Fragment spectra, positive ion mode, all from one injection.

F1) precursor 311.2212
55.0544,31 C4H7+ | 67.0542,65 C5H7+ | 69.0699,31 C5H9+ | 79.0541,40 C6H7+ | 81.0698,73 C6H9+ | 93.0698,48 C7H9+ | 95.0855,52 C7H11+ | 121.1010,28 | 275.2005,73 C18H27O2+ | 293.2106,100 C18H29O3+
Interpretation: The ion is C18H31O4+. Likely class: Fatty Acyls. Eluted at 328 s.

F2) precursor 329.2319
67.0543,30 C5H7+ | 69.0699,17 C5H9+ | 79.0541,17 C6H7+ | 81.0698,39 C6H9+ | 93.0699,21 C7H9+ | 95.0854,29 C7H11+ | 109.1011,17 C8H13+ | 275.2004,41 C18H27O2+ | 293.2108,100 C18H29O3+ | 311.2216,22 C18H31O4+
Interpretation: The ion is C18H33O5+. Likely class: Fatty Acyls. Eluted at 320 s.

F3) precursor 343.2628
81.0697,22 C6H9+ | 93.0698,21 C7H9+ | 105.0698,20 C8H9+ | 107.0855,30 C8H11+ | 175.1481,37 C13H19+ | 199.1481,26 C15H19+ | 213.1635,23 C16H21+ | 307.2419,20 C23H31+ | 325.2521,52 C23H33O+ | 343.2626,100 C23H35O2+ precursor
Interpretation: The ion is C23H35O2+. Eluted at 316 s.
Structure candidates for C23H34O2 [M+H]+, most likely first: CC12CCC(O)CC1CCC1C2CCC23CC4CC4C(=O)C2CCC13 0.23 | CC12CCC(O)CC1=CCC1C2CCC2(C)C1CC1CCCC(=O)C12 0.07 | C#CC1(O)CCC2(C)C(CCC3C2CCC2(C)C(C(C)=O)CCC32)C1 0.04 | not listed 0.66

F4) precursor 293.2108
55.0545,35 C4H7+ | 67.0543,59 C5H7+ | 69.0699,31 C5H9+ | 79.0541,43 C6H7+ | 81.0698,66 C6H9+ | 93.0699,42 C7H9+ | 95.0855,48 C7H11+ | 121.1013,27 | 275.2003,50 C18H27O2+ | 293.2108,100 C18H29O3+ precursor
Interpretation: The ion is C18H29O3+. Likely class: Fatty Acyls. Eluted at 319 s.

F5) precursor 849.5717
81.0698,13 C6H9+ | 95.0855,16 C7H11+ | 107.0855,16 C8H11+ | 145.1013,13 C11H13+ | 157.1013,15 C12H13+ | 159.1166,16 C12H15+ | 335.2357,18 C24H31O+ | 353.2469,75 C24H33O2+ | 371.2577,100 C24H35O3+ | 389.2675,42 C24H37O4+
Interpretation: The ion is C48H81O12+. Likely class: Steroids and steroid derivatives. Eluted at 323 s.
Structure candidates for C24H40O6 [2M+H]+, most likely first: CC(CCC(=O)O)C1CCC2C3C(O)C(O)C4CC(O)CCC4(C)C3CC(O)C12C 0.30 | 1beta-Hydroxycholic acid, CC(CCC(=O)O)C1CCC2C3C(O)CC4CC(O)CC(O)C4(C)C3CC(O)C12C 0.07 | 2b-Hydroxycholate, CC(CCC(=O)O)C1CCC2C3C(O)CC4CC(O)C(O)CC4(C)C3CC(O)C12C 0.06 | CC(CCC(=O)O)C1CCC2C3C(O)CC4(O)CC(O)CCC4(C)C3CC(O)C12C 0.04 | not listed 0.53

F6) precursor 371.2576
105.0699,21 C8H9+ | 107.0855,27 C8H11+ | 145.1012,21 C11H13+ | 157.1014,20 C12H13+ | 199.1480,21 C15H19+ | 213.1635,20 C16H21+ | 325.2528,24 C23H33O+ | 335.2370,19 C24H31O+ | 353.2471,84 C24H33O2+ | 371.2579,100 C24H35O3+ precursor
Interpretation: The ion is C24H35O3+. Likely class: Steroids and steroid derivatives. May be an in-source fragment. Eluted at 318 s.

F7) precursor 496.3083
75.0262,64 C3H7S+ | 98.0601,27 C5H8NO+ | 108.0477,77 C3H10NOS+ | 209.1318,22 C16H17+ | 378.2788,36 C26H36NO+ | 396.2896,25 C26H38NO2+ | 442.2765,28 C27H40NO2S+ | 460.2881,45 C27H42NO3S+ | 478.2983,56 C27H44NO4S+ | 496.3084,100 C27H46NO5S+ precursor
Interpretation: Ion formula probably C27H46NO5S+. Likely class: Steroids and steroid derivatives. Eluted at 326 s.

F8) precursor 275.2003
67.0543,19 C5H7+ | 79.0541,18 C6H7+ | 81.0698,19 C6H9+ | 93.0698,18 C7H9+ | 105.0698,26 C8H9+ | 119.0855,20 C9H11+ | 131.0854,14 C10H11+ | 133.1011,23 C10H13+ | 147.1168,16 C11H15+ | 275.2003,100 C18H27O2+ precursor
Interpretation: The ion is C18H27O2+. Likely class: Fatty Acyls. May be an in-source fragment. Eluted at 321 s.

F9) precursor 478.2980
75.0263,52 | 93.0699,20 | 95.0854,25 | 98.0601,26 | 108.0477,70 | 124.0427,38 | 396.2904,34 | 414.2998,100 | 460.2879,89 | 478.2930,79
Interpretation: No annotation. Eluted at 333 s.

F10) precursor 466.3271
67.0543,2 | 81.0698,3 | 83.0602,13 C4H7N2+ | 93.0447,7 C5H5N2+ | 95.0603,12 C5H7N2+ | 110.0712,100 C5H8N3+ | 112.0869,4 C5H10N3+ | 156.0767,18 C6H10N3O2+ | 420.3221,9 C24H42N3O3+ | 466.3271,80 C25H44N3O5+ precursor
Interpretation: The ion is C25H44N3O5+. Eluted at 326 s.

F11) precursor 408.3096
81.0699,18 C6H9+ | 95.0855,15 C7H11+ | 105.0699,15 C8H9+ | 107.0855,13 C8H11+ | 119.0855,14 C9H11+ | 145.1012,15 C11H13+ | 354.2497,12 | 355.2627,100 C24H35O2+ | 372.2607,11 | 373.2734,37 C24H37O3+
Interpretation: The ion is C24H42NO4+. Likely class: Steroids and steroid derivatives. Eluted at 337 s.
Structure candidates for C24H38O4 [M+NH4]+, most likely first: Apocholic acid, CC(CCC(=O)O)C1CCC2=C3CCC4CC(O)CCC4(C)C3CC(O)C21C 0.37 | 7alpha-hydroxy-3-oxo-5beta-cholan-24-oate, CC(CCC(=O)O)C1CCC2C3C(O)CC4CC(=O)CCC4(C)C3CCC12C 0.07 | not listed 0.56

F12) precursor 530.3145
124.0427,100 C3H10NO2S+ | 159.1169,16 C12H15+ | 194.0482,20 C6H12NO4S+ | 253.1947,47 C19H25+ | 255.2105,34 C19H27+ | 271.2056,19 C19H27O+ | 293.2258,20 | 335.2364,34 C24H31O+ | 458.2716,32 C27H40NO3S+ | 476.2823,33 C27H42NO4S+
Interpretation: Likely formula C27H47NO7S ([M+H]+, ion C27H48NO7S+). Likely class: Steroids and steroid derivatives. Eluted at 319 s.

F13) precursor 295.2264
55.0545,71 C4H7+ | 67.0543,84 C5H7+ | 79.0541,53 C6H7+ | 81.0698,76 C6H9+ | 83.0855,48 C6H11+ | 93.0698,62 C7H9+ | 95.0854,62 C7H11+ | 107.0854,45 C8H11+ | 277.2158,100 C18H29O2+ | 295.2274,35 C18H31O3+ precursor
Interpretation: The ion is C18H31O3+. Eluted at 331 s.

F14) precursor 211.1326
67.0543,38 C5H7+ | 79.0541,29 C6H7+ | 81.0698,100 C6H9+ | 105.0699,54 C8H9+ | 119.0855,43 C9H11+ | 121.1011,28 | 123.1168,36 C9H15+ | 147.1168,87 C11H15+ | 157.1012,27 C12H13+ | 165.1275,28 C11H17O+
Interpretation: The ion is C12H19O3+. Eluted at 313 s.

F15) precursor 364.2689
67.0543,29 C5H7+ | 79.0541,19 C6H7+ | 81.0698,37 C6H9+ | 93.0699,20 C7H9+ | 95.0855,28 C7H11+ | 109.1011,18 C8H13+ | 121.1012,18 | 275.2002,50 C18H27O2+ | 293.2108,100 C18H29O3+ | 311.2215,49 C18H31O4+
Interpretation: Likely formula C18H34O6 ([M+NH4]+, ion C18H38NO6+). Likely class: Fatty Acyls. Eluted at 320 s.
Structure candidates for C18H34O6 [M+NH4]+, most likely first: Phloionic acid, O=C(O)CCCCCCCC(O)C(O)CCCCCCCC(=O)O 0.46 | not listed 0.54

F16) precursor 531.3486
81.0697,13 C6H9+ | 95.0853,14 C7H11+ | 105.0698,12 C8H9+ | 124.0427,100 C3H10NO2S+ | 147.1169,10 C11H15+ | 159.1161,12 C12H15+ | 335.2359,11 | 337.2526,11 | 460.2892,42 C27H42NO3S+ | 478.2968,29 C27H44NO4S+
Interpretation: Likely formula C27H47NO6S ([M+NH4]+, ion C27H51N2O6S+). Likely class: Steroids and steroid derivatives. Eluted at 316 s.
Structure candidates for C27H47NO6S [M+NH4]+, most likely first: CC(CCC(=O)NCCS(C)(=O)=O)C1CCC2C3C(O)CC4CC(O)CCC4(C)C3CC(O)C12C 0.45 | not listed 0.55

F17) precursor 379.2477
93.0699,25 C7H9+ | 95.0856,26 C7H11+ | 105.0697,29 C8H9+ | 251.1790,36 | 279.2114,27 C21H27+ | 297.2210,76 C21H29O+ | 325.2159,100 C22H29O2+ | 343.2260,65 C22H31O3+ | 361.2365,63 C22H33O4+ | 379.2477,30 C22H35O5+ precursor
Interpretation: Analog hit: 3a-7,12-diketo-cholanic-acid | CC(CCC(=O)O)C1CCC2C3C(=O)CC4CC(O)CCC4(C)C3CC(=O)C12C | [M+H]+ | delta -26.0157 | -C2H2. Ion C22H35O5+, neutral C22H34O5. The link is tentative. Eluted at 325 s.

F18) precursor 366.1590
69.0699,8 C5H9+ | 73.0284,5 C3H5O2+ | 99.0439,5 C5H7O2+ | 117.0545,6 C5H9O3+ | 134.0460,9 C5H4N5+ | 165.0230,4 C6H5N4S+ | 182.0495,100 C6H8N5S+ | 194.0495,23 C7H8N5S+ | 250.1119,86 C11H16N5S+ | 366.1591,30 C16H24N5O3S+ precursor
Interpretation: Likely formula C16H23N5O3S ([M+H]+, ion C16H24N5O3S+). Likely class: Purine nucleosides. Eluted at 337 s.
Structure candidates for C16H23N5O3S [M+H]+, most likely first: CSc1nc(NCC=C(C)C)c2ncn(C3CC(O)C(CO)O3)c2n1 (in silico) 0.19 | not listed 0.81

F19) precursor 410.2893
81.0697,17 C6H9+ | 95.0859,17 C7H11+ | 114.0662,26 | 171.1171,23 C13H15+ | 195.1166,20 C15H15+ | 257.1528,29 | 321.2209,70 C23H29O+ | 339.2314,100 C23H31O2+ | 357.2420,60 C23H33O3+ | 375.2523,33 C23H35O4+
Interpretation: Likely formula C23H36O5 ([M+NH4]+, ion C23H40NO5+). Likely class: Steroids and steroid derivatives. Eluted at 324 s.
Structure candidates for C23H36O5 [M+NH4]+, most likely first: CC(CC(=O)O)C1CCC2C3C(=O)CC4CC(O)CCC4(C)C3CC(O)C12C 0.48 | CC12CCC(O)CC1CC(=O)C1C2CC(O)C2(C)C(CCCC(=O)O)CCC12 0.05 | CC(CCC(=O)O)C1CCC2C3C(O)CC4CC(O)CCC4(C)C3CC3OC312 0.04 | not listed 0.43

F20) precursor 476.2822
81.0697,9 C6H9+ | 98.0600,40 C5H8NO+ | 108.0477,68 C3H10NOS+ | 119.0854,10 C9H11+ | 185.1323,9 C14H17+ | 209.1323,58 C16H17+ | 333.2213,21 C24H29O+ | 351.2304,17 C24H31O2+ | 394.2736,100 C26H36NO2+ | 458.2711,31 C27H40NO3S+
Interpretation: Ion formula probably C27H42NO4S+. Eluted at 327 s.

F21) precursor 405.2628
93.0699,20 C7H9+ | 95.0856,21 C7H11+ | 107.0856,20 C8H11+ | 119.0854,22 C9H11+ | 209.1322,21 C16H17+ | 323.2364,19 C23H31O+ | 351.2307,66 C24H31O2+ | 369.2416,100 C24H33O3+ | 387.2522,36 C24H35O4+ | 405.2636,21 C24H37O5+ precursor
Interpretation: Likely formula C24H36O5 ([M+H]+, ion C24H37O5+). Likely class: Steroids and steroid derivatives. Eluted at 332 s.
Structure candidates for C24H36O5 [M+H]+, most likely first: 12alpha-hydroxy-3,7-diketocholanic acid, CC(CCC(=O)O)C1CCC2C3C(=O)CC4CC(=O)CCC4(C)C3CC(O)C12C 0.15 | 3alpha,12alpha-Dihydroxy-6-oxo-5beta-chol-7-en-24-oic Acid, CC(CCC(=O)O)C1CCC2C3=CC(=O)C4CC(O)CCC4(C)C3CC(O)C21C 0.09 | 6,7-diketolithocholic acid, CC(CCC(=O)O)C1CCC2C3C(=O)C(=O)C4CC(O)CCC4(C)C3CCC12C 0.04 | 3alpha-Hydroxy-1,7-dioxo-5beta-cholan-24-oic Acid, CC(CCC(=O)O)C1CCC2C3C(=O)CC4CC(O)CC(=O)C4(C)C3CCC12C 0.04 | 2beta,3beta-Dihydroxy-6-oxo-5alpha-chol-7-en-24-oic acid, CC(CCC(=O)O)C1CCC2C3=CC(=O)C4CC(O)C(O)CC4(C)C3CCC21C 0.03 | not listed 0.65

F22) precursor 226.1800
55.0544,27 C4H7+ | 69.0699,25 C5H9+ | 81.0698,33 C6H9+ | 83.0854,35 C6H11+ | 95.0855,25 C7H11+ | 116.9718,20 | 117.9798,26 | 163.1482,22 C12H19+ | 180.1746,43 C12H22N+ | 226.1799,100 C13H24NO2+ precursor
Interpretation: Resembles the [M+H-H2O]+ spectrum of FA 13:1;O2 (m/z 227.1642); the precursor differs by +HN -O. Ion formula C13H24NO2+. Likely change: O replaced by NH (such as acid to amide). The formula is firmer than the structure. Eluted at 324 s.

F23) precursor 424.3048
107.0854,5 C8H11+ | 119.0853,6 C9H11+ | 145.1009,6 C11H13+ | 159.1168,7 C12H15+ | 211.1474,5 C16H19+ | 335.2363,10 C24H31O+ | 353.2470,33 C24H33O2+ | 371.2574,100 C24H35O3+ | 389.2680,6 | 424.3057,12 C24H42NO5+ precursor
Interpretation: Level 2: 3-Dehydrocholic acid | C24H38O5 | [M+NH4]+ | C1(O)CC2CC(=O)CCC2(C)C2CC(O)C3(C)C(C(C)CCC(=O)O)CCC3C12. Class: Lipids and lipid-like molecules > Steroids and steroid derivatives. Eluted at 327 s.

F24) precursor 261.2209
67.0543,24 C5H7+ | 79.0542,26 C6H7+ | 81.0698,33 C6H9+ | 93.0698,32 C7H9+ | 95.0854,29 C7H11+ | 107.0855,24 C8H11+ | 121.1012,26 | 135.1167,19 C10H15+ | 243.2106,22 C18H27+ | 261.2209,100 C18H29O+ precursor
Interpretation: The ion is C18H29O+. Eluted at 328 s.

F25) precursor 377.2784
67.0542,40 C5H7+ | 72.0808,68 C4H10N+ | 79.0542,42 C6H7+ | 81.0697,33 C6H9+ | 93.0699,44 C7H9+ | 95.0855,27 C7H11+ | 121.1009,23 | 342.2430,22 C22H32NO2+ | 359.2685,100 C22H35N2O2+ | 377.2802,42 C22H37N2O3+ precursor
Interpretation: Likely formula C22H36N2O3 ([M+H]+, ion C22H37N2O3+). Eluted at 320 s.

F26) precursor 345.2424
81.0698,37 C6H9+ | 93.0699,33 C7H9+ | 105.0697,32 C8H9+ | 107.0854,29 C8H11+ | 119.0855,29 C9H11+ | 121.1011,31 | 159.1169,47 C12H15+ | 253.1949,58 | 327.2317,100 C22H31O2+ | 345.2413,34 C22H33O3+ precursor
Interpretation: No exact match. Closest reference: Deoxycholic acid, CC(CCC(=O)O)C1CCC2C3CCC4CC(O)CCC4(C)C3CC(O)C12C ([M+H-H2O]+ 375.2894), shifted by -30.0470 (-C2H6). Ion formula C22H33O3+. Treat the relationship as a lead only. Eluted at 318 s.

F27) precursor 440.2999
81.0699,18 C6H9+ | 95.0855,24 C7H11+ | 110.0714,20 | 145.1012,19 C11H13+ | 333.2194,19 | 351.2311,43 C24H31O2+ | 369.2419,100 C24H33O3+ | 387.2535,41 C24H35O4+ | 405.2633,47 C24H37O5+ | 440.3053,24 C24H42NO6+ precursor
Interpretation: Likely formula C24H38O6 ([M+NH4]+, ion C24H42NO6+). Likely class: Steroids and steroid derivatives. Eluted at 313 s.
Structure candidates for C24H38O6 [M+NH4]+, most likely first: CC(CCC(=O)O)C1CCC2C3C(O)C(=O)C4CC(O)CCC4(C)C3CC(O)C12C 0.09 | Monoketocholic acid, CC(CCC(=O)O)C1CCC2C3C(O)CC4CC(O)CC(=O)C4(C)C3CC(O)C12C 0.07 | CC(CCC(=O)O)C1CCC2C3C(O)CC4CC(=O)C(O)CC4(C)C3CC(O)C12C 0.07 | not listed 0.77

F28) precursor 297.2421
67.0543,56 C5H7+ | 69.0699,31 C5H9+ | 79.0541,22 C6H7+ | 81.0698,70 C6H9+ | 93.0698,27 C7H9+ | 95.0854,66 C7H11+ | 109.1011,32 C8H13+ | 261.2209,22 C18H29O+ | 279.2316,100 C18H31O2+ | 297.2422,21 C18H33O3+ precursor
Interpretation: The ion is C18H33O3+. Eluted at 326 s.

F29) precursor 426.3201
93.0698,13 C7H9+ | 95.0856,13 C7H11+ | 105.0696,13 C8H9+ | 107.0854,14 C8H11+ | 119.0856,12 C9H11+ | 133.1011,12 C10H13+ | 145.1013,13 C11H13+ | 159.1167,12 C12H15+ | 355.2624,100 C24H35O2+ | 373.2729,57 C24H37O3+
Interpretation: cholic acid, C24H40O5, [M+NH4]+, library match (level 2). SMILES CC(CCC(=O)O)C1CCC2C3C(O)CC4CC(O)CCC4(C)C3CC(O)C12C. (Lipids and lipid-like molecules / Steroids and steroid derivatives). Eluted at 334 s.

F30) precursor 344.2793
55.0545,18 C4H7+ | 67.0544,16 C5H7+ | 69.0699,22 C5H9+ | 81.0699,14 C6H9+ | 82.0651,77 C5H8N+ | 83.0855,14 C6H11+ | 93.0700,13 C7H9+ | 94.0651,18 C6H8N+ | 97.1011,19 C7H13+ | 308.2582,100 C19H34NO2+
Interpretation: The ion is C19H38NO4+. Eluted at 321 s.

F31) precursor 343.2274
81.0697,25 C6H9+ | 95.0854,20 C7H11+ | 107.0854,19 C8H11+ | 143.0854,25 C11H11+ | 145.1013,38 C11H13+ | 159.1170,27 C12H15+ | 251.1791,26 C19H23+ | 269.1896,100 C19H25O+ | 325.2150,37 C22H29O2+ | 343.2267,63 C22H31O3+ precursor
Interpretation: The ion is C22H31O3+. Eluted at 336 s.

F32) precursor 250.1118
67.0543,6 C5H7+ | 69.0699,29 C5H9+ | 79.0541,8 C6H7+ | 93.0698,8 C7H9+ | 121.1012,7 | 134.0461,21 C5H4N5+ | 165.0231,10 C6H5N4S+ | 182.0494,100 C6H8N5S+ | 194.0494,14 C7H8N5S+ | 250.1118,65 C11H16N5S+ precursor
Interpretation: The ion is C11H16N5S+. Eluted at 331 s.

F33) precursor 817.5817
93.0699,7 C7H9+ | 105.0698,10 C8H9+ | 107.0854,17 C8H11+ | 119.0855,11 C9H11+ | 133.1012,11 C10H13+ | 145.1010,8 C11H13+ | 147.1168,10 C11H15+ | 261.1847,9 C17H25O2+ | 355.2624,34 C24H35O2+ | 373.2732,100 C24H37O3+
Interpretation: The ion is C48H81O10+. Likely class: Steroids and steroid derivatives. Eluted at 329 s.
Structure candidates for C24H40O5 [2M+H]+, most likely first: cholic acid, CC(CCC(=O)O)C1CCC2C3C(O)CC4CC(O)CCC4(C)C3CC(O)C12C 0.30 | not listed 0.70

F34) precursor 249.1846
67.0542,33 C5H7+ | 79.0541,37 C6H7+ | 81.0698,28 C6H9+ | 93.0698,46 C7H9+ | 95.0854,24 C7H11+ | 107.0854,30 C8H11+ | 121.1011,53 | 133.1013,16 C10H13+ | 135.1169,16 C10H15+ | 249.1847,100 C16H25O2+ precursor
Interpretation: The ion is C16H25O2+. Eluted at 330 s.

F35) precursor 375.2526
81.0697,39 C6H9+ | 93.0698,46 C7H9+ | 95.0854,46 C7H11+ | 105.0699,32 C8H9+ | 107.0853,40 C8H11+ | 281.1895,37 C20H25O+ | 321.2191,60 | 339.2310,100 C23H31O2+ | 357.2416,45 C23H33O3+ | 375.2527,100 C23H35O4+ precursor
Interpretation: The ion is C23H35O4+. Likely class: Steroids and steroid derivatives. Eluted at 325 s.
Structure candidates, most likely first: Rostafuroxin, CC12CCC(O)CC1CCC1C2CCC2(C)C(O)(c3ccoc3)CCC12O as [M+H]+ 0.12 | CC12CCC(O)CC1CCC1C2CC(O)C2(C)C(C3=CC(O)OC3)CCC12O as [M+H-H2O]+ 0.04 | CCC(C1=CC(=O)OC1)C1(C)CCC2C(CCC3CC(O)CCC32C)C1=O as [M+H]+ 0.03 | CC12CCCCC1CCC1C2CC(O)C2(C)C(C3=CC(=O)OC3)CCC12O as [M+H]+ 0.03 | CC12CCC(O)CC1CCC1(O)C2CCC2(C)C(C3=CC(=O)OC3)CCC21 as [M+H]+ 0.03 | not listed 0.75

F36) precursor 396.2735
143.0854,17 C11H11+ | 145.1010,23 C11H13+ | 159.1168,19 C12H15+ | 251.1790,27 C19H23+ | 269.1896,100 C19H25O+ | 297.2207,22 C21H29O+ | 325.2157,32 C22H29O2+ | 343.2260,100 C22H31O3+ | 361.2365,39 C22H33O4+ | 396.2730,20 C22H38NO5+ precursor
Interpretation: Likely formula C22H34O5 ([M+NH4]+, ion C22H38NO5+). Likely class: Steroids and steroid derivatives. Eluted at 335 s.
Structure candidates for C22H34O5 [M+NH4]+, most likely first: CC(C(=O)O)C1CCC2C3C(O)CC4CC(=O)CCC4(C)C3CC(O)C12C (in silico) 0.14 | CC(C(=O)O)C1CCC2C3C(=O)CC4CC(O)CCC4(C)C3C(O)CC12C 0.12 | not listed 0.74

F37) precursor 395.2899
67.0542,31 C5H7+ | 70.0651,100 C4H8N+ | 81.0698,25 C6H9+ | 87.0916,35 C4H11N2+ | 88.0757,17 C4H10NO+ | 147.0800,13 C10H11O+ | 330.2424,11 C21H32NO2+ | 359.2688,41 C22H35N2O2+ | 377.2793,81 C22H37N2O3+ | 395.2896,48 C22H39N2O4+ precursor
Interpretation: The ion is C22H39N2O4+. Eluted at 332 s.

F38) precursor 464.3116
67.0542,6 C5H7+ | 81.0698,8 C6H9+ | 83.0603,16 C4H7N2+ | 93.0446,7 C5H5N2+ | 95.0603,16 C5H7N2+ | 95.0855,6 C7H11+ | 110.0712,100 C5H8N3+ | 156.0765,14 C6H10N3O2+ | 418.3063,12 C24H40N3O3+ | 464.3122,91 C25H42N3O5+ precursor
Interpretation: The ion is C25H42N3O5+. Likely class: Carboxylic acids and derivatives. Eluted at 318 s.

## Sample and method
Organism or sample type: Mus musculus
Mass spectrometer: Q Exactive
Study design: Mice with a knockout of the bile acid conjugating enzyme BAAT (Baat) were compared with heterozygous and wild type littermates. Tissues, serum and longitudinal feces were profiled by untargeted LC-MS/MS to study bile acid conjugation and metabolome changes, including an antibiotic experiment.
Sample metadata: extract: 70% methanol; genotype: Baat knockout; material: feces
Project: BAAT knockout mouse metabolome
